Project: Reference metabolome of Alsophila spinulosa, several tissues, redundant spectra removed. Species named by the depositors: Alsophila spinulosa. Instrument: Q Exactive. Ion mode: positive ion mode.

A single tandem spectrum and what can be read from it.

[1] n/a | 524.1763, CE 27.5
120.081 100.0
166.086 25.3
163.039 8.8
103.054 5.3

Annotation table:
1 (524.1763): Precursor ion composition C24H30NO12+; no structure assigned.
Annotated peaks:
- 166.086 C9H12NO2+
- 163.039 C9H7O3+
- 103.054 C8H7+
